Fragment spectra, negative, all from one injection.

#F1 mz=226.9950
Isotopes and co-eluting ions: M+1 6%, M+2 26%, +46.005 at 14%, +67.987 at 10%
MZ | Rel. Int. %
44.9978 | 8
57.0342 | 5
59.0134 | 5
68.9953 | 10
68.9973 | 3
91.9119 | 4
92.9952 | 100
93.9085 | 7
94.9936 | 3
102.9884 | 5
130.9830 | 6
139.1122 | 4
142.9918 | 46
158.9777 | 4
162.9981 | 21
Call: The ion is C5H2F7O2-. Confidence 0.99. tR 450 s. Energy setting: 35.
Fragment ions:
- 44.9978 CHO2- (loss of C4HF7)
- 68.9953 CF3- (loss of C4H2F4O2)
- 92.9952 C3F3- (loss of C2H2F4O2)
- 142.9918 C4F5- (loss of CH2F2O2)
- 162.9981 C4HF6- (loss of CHFO2)

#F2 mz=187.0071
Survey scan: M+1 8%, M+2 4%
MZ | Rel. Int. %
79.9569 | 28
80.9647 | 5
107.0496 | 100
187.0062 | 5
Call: Likely formula C7H8O4S ([M-H]-, ion C7H7O4S-). Class: Organic sulfuric acids and derivatives. Confidence 1.00. tR 445 s. Energy setting: 35.
Structure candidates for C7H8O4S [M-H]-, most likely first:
- p-Cresol sulfate, Cc1ccc(OS(=O)(=O)O)cc1 37%
- o-cresol sulfate, Cc1ccccc1OS(=O)(=O)O 5%
- none of these 58%
Fragment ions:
- 80.9647 HO3S- (loss of C7H6O)
- 107.0496 C7H7O- (loss of SO3)
- 187.0062 precursor

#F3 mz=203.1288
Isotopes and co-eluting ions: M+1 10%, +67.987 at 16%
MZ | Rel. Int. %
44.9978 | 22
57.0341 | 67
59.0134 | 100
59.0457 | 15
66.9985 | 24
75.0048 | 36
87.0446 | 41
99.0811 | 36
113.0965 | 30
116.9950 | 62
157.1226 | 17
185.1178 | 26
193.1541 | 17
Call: The ion is C10H19O4-. Confidence 0.94. tR 446 s. Energy setting: 35.
Fragment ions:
- 44.9978 CHO2- (loss of C9H18O2)
- 57.0341 C3H5O- (loss of C7H14O3)
- 59.0134 C2H3O2- (loss of C8H16O2)
- 87.0446 C4H7O2- (loss of C6H12O2)
- 99.0811 C6H11O- (loss of C4H8O3)
- 113.0965 C7H13O- (loss of C3H6O3)
- 157.1226 C9H17O2- (loss of CH2O2)
- 185.1178 C10H17O3- (loss of H2O)

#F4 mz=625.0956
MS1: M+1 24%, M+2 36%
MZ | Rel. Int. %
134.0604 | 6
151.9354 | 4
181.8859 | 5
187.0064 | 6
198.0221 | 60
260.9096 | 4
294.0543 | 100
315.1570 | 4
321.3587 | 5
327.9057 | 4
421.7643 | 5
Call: The ion is C24H26ClN6O8S2-. This ion alone may not settle the call. Confidence 0.96. tR 444 s. Energy setting: 35.
Fragment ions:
- 134.0604 C8H8NO-
- 198.0221 C8H8NO3S-

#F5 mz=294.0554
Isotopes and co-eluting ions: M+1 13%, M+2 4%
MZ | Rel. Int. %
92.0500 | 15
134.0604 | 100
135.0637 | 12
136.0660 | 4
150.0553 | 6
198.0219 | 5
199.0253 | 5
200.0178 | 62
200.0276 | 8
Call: The ion is C12H12N3O4S-. Class: Benzene and substituted derivatives. Confidence 1.00. Possibly an in-source product of F4. tR 444 s. Energy setting: 35.
Fragment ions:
- 92.0500 C6H6N-
- 134.0604 C8H8NO- (loss of C4H4N2O3S)
- 150.0553 C8H8NO2- (loss of C4H4N2O2S)
- 198.0219 C8H8NO3S- (loss of C4H4N2O)
- 200.0276 C10H6N3S- (loss of C2H6O4)

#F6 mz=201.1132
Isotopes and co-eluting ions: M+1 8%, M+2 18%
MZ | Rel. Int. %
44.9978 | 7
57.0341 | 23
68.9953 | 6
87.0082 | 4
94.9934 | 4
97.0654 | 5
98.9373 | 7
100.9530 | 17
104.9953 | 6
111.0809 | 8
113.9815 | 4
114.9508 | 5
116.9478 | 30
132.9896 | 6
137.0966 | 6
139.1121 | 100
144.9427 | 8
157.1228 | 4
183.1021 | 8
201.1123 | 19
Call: Likely formula C10H18O4 ([M-H]-, ion C10H17O4-). Class: Fatty Acyls. Confidence 0.98. tR 461 s. Energy setting: 35.
Fragment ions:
- 44.9978 CHO2- (loss of C9H16O2)
- 57.0341 C3H5O- (loss of C7H12O3)
- 97.0654 C6H9O- (loss of C4H8O3)
- 111.0809 C7H11O- (loss of C3H6O3)
- 137.0966 C9H13O- (loss of CH2O2 + H2O)
- 139.1121 C9H15O- (loss of CH2O3)
- 157.1228 C9H17O2- (loss of CO2)
- 183.1021 C10H15O3- (loss of H2O)
- 201.1123 precursor

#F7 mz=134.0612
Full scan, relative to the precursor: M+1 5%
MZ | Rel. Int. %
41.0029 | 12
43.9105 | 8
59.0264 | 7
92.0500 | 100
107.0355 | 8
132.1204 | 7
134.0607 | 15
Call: The ion is C8H8NO-. Possibly formed in the source. Confidence 1.00. tR 444 s. Energy setting: 35.
Fragment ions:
- 41.0029 C2HO- (loss of C6H7N)
- 92.0500 C6H6N- (loss of C2H2O)
- 134.0607 precursor

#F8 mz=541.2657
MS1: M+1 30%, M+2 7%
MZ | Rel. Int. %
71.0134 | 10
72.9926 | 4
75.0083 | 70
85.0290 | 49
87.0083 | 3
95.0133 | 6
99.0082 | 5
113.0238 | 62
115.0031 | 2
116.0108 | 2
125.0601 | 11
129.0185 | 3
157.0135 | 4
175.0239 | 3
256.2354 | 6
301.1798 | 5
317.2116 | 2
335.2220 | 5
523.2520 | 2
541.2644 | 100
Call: Likely formula C27H42O11 ([M-H]-, ion C27H41O11-). Class: Steroids and steroid derivatives. Confidence 0.85. tR 444 s. Energy setting: 35.
Structure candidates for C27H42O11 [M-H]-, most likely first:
- Cortolone-3-glucuronide, CC12CC(OC3OC(C(=O)O)C(O)C(O)C3O)CCC1CCC1C2C(=O)CC2(C)C1CCC2(O)C(O)CO 24%
- CC12CCC(O)CC1CCC1C2C(O)CC2(C)C1CCC2(O)C(=O)COC1OC(C(=O)O)C(O)C(O)C1O 13%
- CC12CCC(OC3OC(C(=O)O)C(O)C(O)C3O)CC1CCC1C2C(O)CC2(C)C1CCC2(O)C(=O)CO 13%
- none of these 50%
Fragment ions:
- 71.0134 C3H3O2-
- 72.9926 C2HO3-
- 75.0083 C2H3O3-
- 85.0290 C4H5O2-
- 87.0083 C3H3O3-
- 95.0133 C5H3O2-
- 99.0082 C4H3O3-
- 113.0238 C5H5O3-
- 125.0601 C7H9O2-
- 129.0185 C5H5O4-
- 157.0135 C6H5O5-
- 175.0239 C6H7O6-
- 301.1798 C19H25O3-
- 335.2220 C20H31O4-
- 541.2644 precursor

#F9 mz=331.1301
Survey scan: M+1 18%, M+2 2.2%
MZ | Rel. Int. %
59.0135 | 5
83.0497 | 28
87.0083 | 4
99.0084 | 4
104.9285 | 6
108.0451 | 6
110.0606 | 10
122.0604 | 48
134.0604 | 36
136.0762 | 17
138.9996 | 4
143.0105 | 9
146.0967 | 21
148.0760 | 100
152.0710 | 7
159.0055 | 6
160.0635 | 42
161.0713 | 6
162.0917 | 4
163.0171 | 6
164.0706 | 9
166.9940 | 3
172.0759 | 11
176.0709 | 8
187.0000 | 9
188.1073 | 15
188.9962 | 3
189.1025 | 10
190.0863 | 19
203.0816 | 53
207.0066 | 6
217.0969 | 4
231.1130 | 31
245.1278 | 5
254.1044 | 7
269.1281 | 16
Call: Likely formula C17H20N2O5 ([M-H]-, ion C17H19N2O5-). Confidence 0.77. tR 456 s. Energy setting: 35.
Fragment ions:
- 59.0135 C2H3O2-
- 83.0497 C5H7O-
- 87.0083 C3H3O3-
- 99.0084 C4H3O3-
- 108.0451 C6H6NO-
- 110.0606 C6H8NO-
- 122.0604 C7H8NO-
- 134.0604 C8H8NO- (loss of C9H11NO4)
- 136.0762 C8H10NO- (loss of C9H9NO4)
- 146.0967 C10H12N- (loss of C7H7NO5)
- 148.0760 C9H10NO- (loss of C8H9NO4)
- 152.0710 C8H10NO2- (loss of C9H9NO3)
- 160.0635 C9H8N2O-•
- 161.0713 C9H9N2O- (loss of C8H10O4)
- 164.0706 C9H10NO2- (loss of C8H9NO3)
- 172.0759 C11H10NO- (loss of C6H9NO4)
- 176.0709 C10H10NO2- (loss of C7H9NO3)
- 188.1073 C12H14NO- (loss of C5H5NO4)
- 189.1025 C11H13N2O- (loss of C6H6O4)
- 190.0863 C11H12NO2- (loss of C6H7NO3)
- 203.0816 C11H11N2O2- (loss of C6H8O3)
- 217.0969 C12H13N2O2- (loss of C5H6O3)
- 231.1130 C13H15N2O2- (loss of C4H4O3)
- 245.1278 C14H17N2O2- (loss of C3H2O3)
- 269.1281 C16H17N2O2- (loss of CH2O3)

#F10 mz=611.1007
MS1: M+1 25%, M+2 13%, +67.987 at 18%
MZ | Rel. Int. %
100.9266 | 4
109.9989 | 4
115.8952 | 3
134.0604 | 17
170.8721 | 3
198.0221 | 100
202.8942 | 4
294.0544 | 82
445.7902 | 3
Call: The ion is C24H24N6NaO8S2-. This ion alone may not settle the call. Confidence 0.96. tR 444 s. Energy setting: 35.
Fragment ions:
- 134.0604 C8H8NO-
- 198.0221 C8H8NO3S-

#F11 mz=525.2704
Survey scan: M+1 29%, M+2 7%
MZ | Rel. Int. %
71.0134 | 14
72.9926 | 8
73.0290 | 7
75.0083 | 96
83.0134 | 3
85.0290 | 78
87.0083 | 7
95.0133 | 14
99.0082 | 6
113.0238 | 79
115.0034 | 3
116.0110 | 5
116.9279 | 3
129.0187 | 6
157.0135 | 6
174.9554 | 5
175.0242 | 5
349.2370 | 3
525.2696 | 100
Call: Likely formula C27H42O10 ([M-H]-, ion C27H41O10-). Confidence 0.83. tR 457 s. Energy setting: 35.
Fragment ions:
- 71.0134 C3H3O2-
- 72.9926 C2HO3-
- 73.0290 C3H5O2-
- 75.0083 C2H3O3-
- 85.0290 C4H5O2-
- 87.0083 C3H3O3-
- 95.0133 C5H3O2-
- 99.0082 C4H3O3-
- 113.0238 C5H5O3-
- 129.0187 C5H5O4-
- 157.0135 C6H5O5-
- 175.0242 C6H7O6-
- 525.2696 precursor

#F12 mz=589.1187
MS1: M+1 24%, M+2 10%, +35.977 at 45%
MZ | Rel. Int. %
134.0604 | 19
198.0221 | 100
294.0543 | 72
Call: The ion is C24H25N6O8S2-. Confidence 0.98. tR 444 s. Energy setting: 35.
Fragment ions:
- 134.0604 C8H8NO-
- 198.0221 C8H8NO3S-

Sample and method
Source: Homo sapiens
Instrument: Thermo Orbitrap Fusion Lumos Tribrid
Study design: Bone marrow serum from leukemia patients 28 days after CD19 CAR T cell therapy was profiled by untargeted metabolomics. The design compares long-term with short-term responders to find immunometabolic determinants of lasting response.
Sample: method: reversed-phase negative; treatment: CD19 CAR T cell therapy; time: day 28 after CAR T infusion; material: bone marrow serum; clinical group: leukemia, long-term responder to CD19 CAR T therapy
Title: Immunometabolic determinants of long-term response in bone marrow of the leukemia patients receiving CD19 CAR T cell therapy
